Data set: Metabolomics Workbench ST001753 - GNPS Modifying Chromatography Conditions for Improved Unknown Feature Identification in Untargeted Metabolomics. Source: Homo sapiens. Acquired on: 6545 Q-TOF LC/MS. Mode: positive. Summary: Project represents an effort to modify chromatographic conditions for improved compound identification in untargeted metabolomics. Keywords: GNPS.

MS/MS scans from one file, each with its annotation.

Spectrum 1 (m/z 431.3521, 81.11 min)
# Vs, over 50%
431.350 [C28H47O3+ (precursor)]
# S, 20 to 50%
413.338 [C28H45O2+ (loss of H2O)]
# M, 5 to 20%
403.354 [C27H47O2+ (loss of CO)]	57.070 [C4H9+]	167.070 [C9H11O3+]	81.070 [C6H9+]	83.084 [C6H11+]	109.100 [C8H13+]	95.086 [C7H11+]	385.345 [C27H45O+ (loss of CH2O2)]
Assignment: The ion is C28H47O3+.

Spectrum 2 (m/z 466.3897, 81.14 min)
# Vs, over 50%
403.356 [C27H47O2+ (loss of CH5NO2)]
# S, 20 to 50%
413.340 [C28H45O2+ (loss of 2 H2O + NH3)]
# M, 5 to 20%
431.349 [C28H47O3+ (loss of H2O + NH3)]	81.070 [C6H9+]	389.340 [C26H45O2+ (loss of C2H7NO2)]	404.359	109.101 [C8H13+]	67.055 [C5H7+]	57.070 [C4H9+]
# W, up to 5%
131.085 [C10H11+]
Assignment: Ion C28H52NO4+, likely [M+NH4]+ of C28H48O4; structure open.

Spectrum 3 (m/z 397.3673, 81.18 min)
# Vs, over 50%
95.085 [C7H11+]	57.071 [C4H9+]	71.086 [C5H11+]	83.086 [C6H11+]	155.143 [C10H19O+]	109.101 [C8H13+]	81.070 [C6H9+]	69.070 [C5H9+]
# S, 20 to 50%
97.101 [C7H13+]	93.069 [C7H9+]
Assignment: The ion is C25H49O3+.

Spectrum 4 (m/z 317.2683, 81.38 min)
# Vs, over 50%
81.070 [C6H9+]	69.070 [C5H9+]	57.070 [C4H9+]	83.086 [C6H11+]	95.086 [C7H11+]
# S, 20 to 50%
97.101 [C7H13+]	71.086 [C5H11+]	67.055 [C5H7+]	55.055 [C4H7+]	85.101
Assignment: Formula C18H36O4, ion [M+H]+. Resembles 9,10-Dihydroxystearic acid (CCCCCCCCC(O)C(O)CCCCCCCC(=O)O) but not peak for peak; possibly an isomer. Lipid shorthand: FA 18:0;O2. Chain isomers are possible. Class: Lipids and lipid-like molecules / Fatty Acyls.

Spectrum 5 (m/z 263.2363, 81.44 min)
# Vs, over 50%
67.055 [C5H7+ (loss of C13H24O)]	81.070 [C6H9+ (loss of C12H22O)]
# S, 20 to 50%
95.085 [C7H11+ (loss of C11H20O)]	57.070 [C4H9+]	151.111 [C10H15O+ (loss of C8H16)]	119.086 [C9H11+ (loss of C9H20O)]	133.100 [C10H13+ (loss of C8H18O)]	245.226 [C18H29+ (loss of H2O)]
# M, 5 to 20%
43.055 [C3H7+]	107.085 [C8H11+ (loss of C10H20O)]
Assignment: The ion is C18H31O+.

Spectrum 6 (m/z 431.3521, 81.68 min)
# Vs, over 50%
431.350 [C28H47O3+ (precursor)]	413.340 [C28H45O2+ (loss of H2O)]
# S, 20 to 50%
387.323 [C26H43O2+ (loss of C2H4O)]	167.069 [C9H11O3+]	163.145	85.101 [C6H13+]	97.102 [C7H13+]	95.085 [C7H11+]
# M, 5 to 20%
69.070 [C5H9+]	395.329 [C28H43O+ (loss of 2 H2O)]
Assignment: The ion is C28H47O3+.

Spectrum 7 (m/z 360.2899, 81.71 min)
# Vs, over 50%
119.085 [C9H11+]	93.070 [C7H9+]	91.054 [C7H7+]	131.086 [C10H11+]	95.086 [C7H11+]	81.070 [C6H9+]	121.101 [C9H13+]	117.069 [C9H9+]	67.055 [C5H7+]	79.055 [C6H7+]
Assignment: The ion is C23H38NO2+.

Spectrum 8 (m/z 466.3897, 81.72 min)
# Vs, over 50%
413.340 [C28H45O2+ (loss of 2 H2O + NH3)]	403.355 [C27H47O2+ (loss of CH5NO2)]
# S, 20 to 50%
389.339 [C26H45O2+ (loss of C2H7NO2)]	431.348 [C28H47O3+ (loss of H2O + NH3)]	189.163 [C14H21+]	81.070 [C6H9+]	109.101 [C8H13+]
# M, 5 to 20%
97.100 [C7H13+]	95.086 [C7H11+]	69.070 [C5H9+]
Assignment: The ion is C28H52NO4+.

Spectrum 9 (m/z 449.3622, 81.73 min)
# Vs, over 50%
413.339 [C28H45O2+ (loss of 2 H2O)]	449.362 [C28H49O4+ (precursor)]	389.339 [C26H45O2+ (loss of C2H4O2)]	403.355 [C27H47O2+ (loss of CH2O2)]	431.351 [C28H47O3+ (loss of H2O)]
# S, 20 to 50%
67.055 [C5H7+]
# M, 5 to 20%
97.101 [C7H13+]	395.328 [C28H43O+ (loss of 3 H2O)]	414.340	109.101 [C8H13+]
Assignment: The ion is C28H49O4+.

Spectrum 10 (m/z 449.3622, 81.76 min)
# Vs, over 50%
413.341 [C28H45O2+ (loss of 2 H2O)]	449.361 [C28H49O4+ (precursor)]	431.351 [C28H47O3+ (loss of H2O)]
# S, 20 to 50%
389.338 [C26H45O2+ (loss of C2H4O2)]	403.355 [C27H47O2+ (loss of CH2O2)]	395.331 [C28H43O+ (loss of 3 H2O)]	81.071 [C6H9+]
# M, 5 to 20%
109.102	57.070 [C4H9+]	71.086 [C5H11+]
Assignment: The ion is C28H49O4+.

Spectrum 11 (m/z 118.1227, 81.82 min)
# Vs, over 50%
44.050 [C2H6N+ (loss of C4H10O)]	72.081 [C4H10N+ (loss of C2H6O)]
# S, 20 to 50%
100.112 [C6H14N+ (loss of H2O)]	45.034 [C2H5O+ (loss of C4H11N)]	58.066 [C3H8N+ (loss of C3H8O)]	74.097 [C4H12N+ (loss of C2H4O)]
# M, 5 to 20%
59.073	118.123 [C6H16NO+ (precursor)]	46.065 [C2H8N+ (loss of C4H8O)]
# W, up to 5%
76.934
Assignment: [M+H]+, C6H15NO, CCN(CC)CCO, N,N-Diethylethanolamine [level 2]

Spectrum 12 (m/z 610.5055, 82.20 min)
# Vs, over 50%
557.455 [C36H61O4+ (loss of 2 H2O + NH3)]	279.230 [C18H31O2+]	575.465 [C36H63O5+ (loss of H2O + NH3)]
# S, 20 to 50%
435.345 [C27H47O4+ (loss of C9H21NO2)]	389.341 [C26H45O2+]	185.117 [C10H17O3+]	95.086 [C7H11+]	403.356 [C27H47O2+]
# M, 5 to 20%
277.215 [C18H29O2+]	81.070 [C6H9+]
Assignment: Ion C36H68NO6+, likely [M+NH4]+ of C36H64O6; structure open.

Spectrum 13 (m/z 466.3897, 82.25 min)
# Vs, over 50%
413.340 [C28H45O2+ (loss of 2 H2O + NH3)]	403.356 [C27H47O2+ (loss of CH5NO2)]
# S, 20 to 50%
431.352 [C28H47O3+ (loss of H2O + NH3)]	466.391 [C28H52NO4+ (precursor)]	109.101 [C8H13+]	81.071 [C6H9+]	123.116 [C9H15+]
# M, 5 to 20%
389.341 [C26H45O2+ (loss of C2H7NO2)]	449.360 [C28H49O4+ (loss of NH3)]	189.163 [C14H21+]
Assignment: The ion is C28H52NO4+.

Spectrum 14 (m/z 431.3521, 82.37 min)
# Vs, over 50%
431.349 [C28H47O3+ (precursor)]	413.338 [C28H45O2+ (loss of H2O)]
# S, 20 to 50%
403.353 [C27H47O2+ (loss of CO)]	57.071
# M, 5 to 20%
119.086 [C9H11+]	71.086 [C5H11+]	167.069 [C9H11O3+]	191.143 [C13H19O+]	395.330 [C28H43O+ (loss of 2 H2O)]	385.342
Assignment: The ion is C28H47O3+.

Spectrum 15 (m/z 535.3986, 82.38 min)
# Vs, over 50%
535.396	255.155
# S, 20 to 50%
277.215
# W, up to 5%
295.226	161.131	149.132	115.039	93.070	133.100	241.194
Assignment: No confident match or formula.

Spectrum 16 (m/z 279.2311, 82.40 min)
# Vs, over 50%
81.070 [C6H9+ (loss of C12H22O2)]	95.086 [C7H11+ (loss of C11H20O2)]	67.055 [C5H7+]
# S, 20 to 50%
109.101 [C8H13+ (loss of C10H18O2)]
# M, 5 to 20%
123.117 [C9H15+ (loss of C9H16O2)]	55.055 [C4H7+]	93.070 [C7H9+ (loss of C11H22O2)]	121.101 [C9H13+ (loss of C9H18O2)]	107.085 [C8H11+ (loss of C10H20O2)]	69.071 [C5H9+]
Assignment: The ion is C18H31O2+. Class: Fatty Acyls.

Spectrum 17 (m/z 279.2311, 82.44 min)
# Vs, over 50%
67.054 [C5H7+]	81.070 [C6H9+ (loss of C12H22O2)]	95.086 [C7H11+ (loss of C11H20O2)]
# S, 20 to 50%
109.101 [C8H13+ (loss of C10H18O2)]
# M, 5 to 20%
55.055 [C4H7+]	69.070 [C5H9+]	135.116 [C10H15+ (loss of C8H16O2)]	93.070 [C7H9+ (loss of C11H22O2)]	83.086 [C6H11+ (loss of C12H20O2)]	121.101 [C9H13+ (loss of C9H18O2)]
Assignment: The ion is C18H31O2+. Class: Fatty Acyls.

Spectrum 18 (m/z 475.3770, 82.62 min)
# Vs, over 50%
475.375 [C30H51O4+ (precursor)]
# M, 5 to 20%
457.365 [C30H49O3+ (loss of H2O)]	439.353 [C30H47O2+ (loss of 2 H2O)]	109.100 [C8H13+]	95.086 [C7H11+]	81.069 [C6H9+]	265.215 [C17H29O2+]	83.085 [C6H11+]	69.070 [C5H9+]	347.295 [C23H39O2+ (loss of C7H12O2)]
Assignment: Formula only (level 4): ion C30H51O4+; adduct uncertain.

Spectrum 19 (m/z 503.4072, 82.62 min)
# Vs, over 50%
503.408 [C32H55O4+ (precursor)]
# S, 20 to 50%
467.385 [C32H51O2+ (loss of 2 H2O)]
# M, 5 to 20%
485.395 [C32H53O3+ (loss of H2O)]	83.086 [C6H11+]	81.070 [C6H9+]	97.101 [C7H13+]	57.071 [C4H9+]
# W, up to 5%
235.166	355.261	277.214 [C18H29O2+]
Assignment: The ion is C32H55O4+.

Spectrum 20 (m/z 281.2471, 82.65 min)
# Vs, over 50%
69.070 [C5H9+]	57.070 [C4H9+]	71.086 [C5H11+]	81.070 [C6H9+]	55.054 [C4H7+]	95.085 [C7H11+ (loss of C11H22O2)]	83.086 [C6H11+ (loss of C12H22O2)]
# S, 20 to 50%
109.102 [C8H13+ (loss of C10H20O2)]	43.055 [C3H7+]	67.055 [C5H7+]
Assignment: Formula only (level 4): ion C18H33O2+; adduct uncertain.

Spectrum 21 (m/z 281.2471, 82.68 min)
# Vs, over 50%
57.070 [C4H9+]	69.070 [C5H9+]	71.086 [C5H11+]	81.070 [C6H9+]	95.085 [C7H11+ (loss of C11H22O2)]	83.085 [C6H11+ (loss of C12H22O2)]	55.054 [C4H7+]
# S, 20 to 50%
67.055 [C5H7+]	97.100 [C7H13+ (loss of C11H20O2)]	43.055 [C3H7+]
Assignment: Precursor ion composition C18H33O2+; no structure assigned.

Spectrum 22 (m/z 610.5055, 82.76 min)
# Vs, over 50%
575.465 [C36H63O5+ (loss of H2O + NH3)]	279.230 [C18H31O2+]	557.454 [C36H61O4+ (loss of 2 H2O + NH3)]
# S, 20 to 50%
293.246 [C19H33O2+]	185.116 [C10H17O3+]	435.345 [C27H47O4+ (loss of C9H21NO2)]	403.355 [C27H47O2+]
# M, 5 to 20%
389.338 [C26H45O2+]	95.085 [C7H11+]	295.224
Assignment: Ion C36H68NO6+, likely [M+NH4]+ of C36H64O6; structure open.

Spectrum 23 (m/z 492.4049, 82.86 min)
# Vs, over 50%
439.355 [C30H47O2+ (loss of 2 H2O + NH3)]	251.200 [C16H27O2+]
# S, 20 to 50%
81.070 [C6H9+]	95.085 [C7H11+]	457.367 [C30H49O3+ (loss of H2O + NH3)]	137.131	239.160	223.167 [C14H23O2+]	475.375 [C30H51O4+ (loss of NH3)]
# M, 5 to 20%
163.148 [C12H19+]
Assignment: Ion C30H54NO4+, likely [M+NH4]+ of C30H50O4; structure open.
Chance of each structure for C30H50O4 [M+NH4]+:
  eichlerianic acid, C=C(C)C1CCC2(C)C(CCC3C(C4(C)CCC(C(C)(C)O)O4)CCC32C)C1(C)CCC(=O)O, p=11%
  other, p=89%

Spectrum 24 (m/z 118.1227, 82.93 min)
# Vs, over 50%
44.050 [C2H6N+ (loss of C4H10O)]	72.081 [C4H10N+ (loss of C2H6O)]
# S, 20 to 50%
45.034 [C2H5O+ (loss of C4H11N)]	58.065 [C3H8N+ (loss of C3H8O)]	100.112 [C6H14N+ (loss of H2O)]	59.074
# M, 5 to 20%
46.066 [C2H8N+ (loss of C4H8O)]	74.096 [C4H12N+ (loss of C2H4O)]	118.123 [C6H16NO+ (precursor)]	76.933
Assignment: C6H15NO, seen as [M+H]+. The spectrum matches N,N-Diethylethanolamine, C(CO)N(CC)CC (MSI level 2). Class: Organonitrogen compounds.

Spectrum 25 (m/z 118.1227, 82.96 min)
# Vs, over 50%
44.050 [C2H6N+ (loss of C4H10O)]	72.081 [C4H10N+ (loss of C2H6O)]	45.034 [C2H5O+ (loss of C4H11N)]
# S, 20 to 50%
58.066 [C3H8N+ (loss of C3H8O)]	100.112 [C6H14N+ (loss of H2O)]
# M, 5 to 20%
59.074	118.122 [C6H16NO+ (precursor)]	74.097 [C4H12N+ (loss of C2H4O)]	67.936	46.065 [C2H8N+ (loss of C4H8O)]
Assignment: Level 2: N,N-Diethylethanolamine | C6H15NO | [M+H]+ | C(C)N(CC)CCO. Belongs to Organic nitrogen compounds > Organonitrogen compounds.

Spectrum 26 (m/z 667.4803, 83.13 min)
# Vs, over 50%
667.477 [C35H69N2NaO6P+ (precursor)]	608.403 [C32H60NNaO6P+ (loss of C3H9N)]
# S, 20 to 50%
484.411
# M, 5 to 20%
86.096 [C5H12N+]	609.405	146.980
# W, up to 5%
74.096 [C4H12N+]	100.112 [C6H14N+]	485.416	184.072
Assignment: Ion C35H69N2NaO6P+, likely [M+Na]+ of C35H69N2O6P; structure open. Class: Sphingolipids.

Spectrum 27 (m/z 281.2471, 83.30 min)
# Vs, over 50%
57.070 [C4H9+]	71.086 [C5H11+]
# S, 20 to 50%
83.086 [C6H11+ (loss of C12H22O2)]	69.070 [C5H9+]	81.070 [C6H9+]	95.085 [C7H11+ (loss of C11H22O2)]	67.055 [C5H7+]	55.054 [C4H7+]	43.055 [C3H7+]	109.101 [C8H13+ (loss of C10H20O2)]
Assignment: Precursor ion composition C18H33O2+; no structure assigned.

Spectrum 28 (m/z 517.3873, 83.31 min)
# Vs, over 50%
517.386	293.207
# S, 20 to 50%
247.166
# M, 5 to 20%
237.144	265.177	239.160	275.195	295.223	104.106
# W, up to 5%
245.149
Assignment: Unassigned.

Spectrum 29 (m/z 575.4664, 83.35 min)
# Vs, over 50%
557.455 [C36H61O4+ (loss of H2O)]	279.230 [C18H31O2+]
# S, 20 to 50%
185.116 [C10H17O3+]	95.085 [C7H11+]	81.070 [C6H9+]	461.362 [C29H49O4+ (loss of C7H14O)]	139.111 [C9H15O+]	403.355 [C27H47O2+ (loss of C9H16O3)]	539.444 [C36H59O3+ (loss of 2 H2O)]	463.341 [C28H47O5+ (loss of C8H16)]
Assignment: Formula only (level 4): ion C36H63O5+; adduct uncertain.

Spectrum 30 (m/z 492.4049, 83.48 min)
# Vs, over 50%
251.199 [C16H27O2+]
# S, 20 to 50%
81.070 [C6H9+]	95.085 [C7H11+]	123.117 [C9H15+]
# M, 5 to 20%
457.365 [C30H49O3+ (loss of H2O + NH3)]	181.121 [C11H17O2+]	109.101 [C8H13+]	215.178 [C16H23+]	475.377 [C30H51O4+ (loss of NH3)]	233.189 [C16H25O+]
Assignment: The ion is C30H54NO4+.
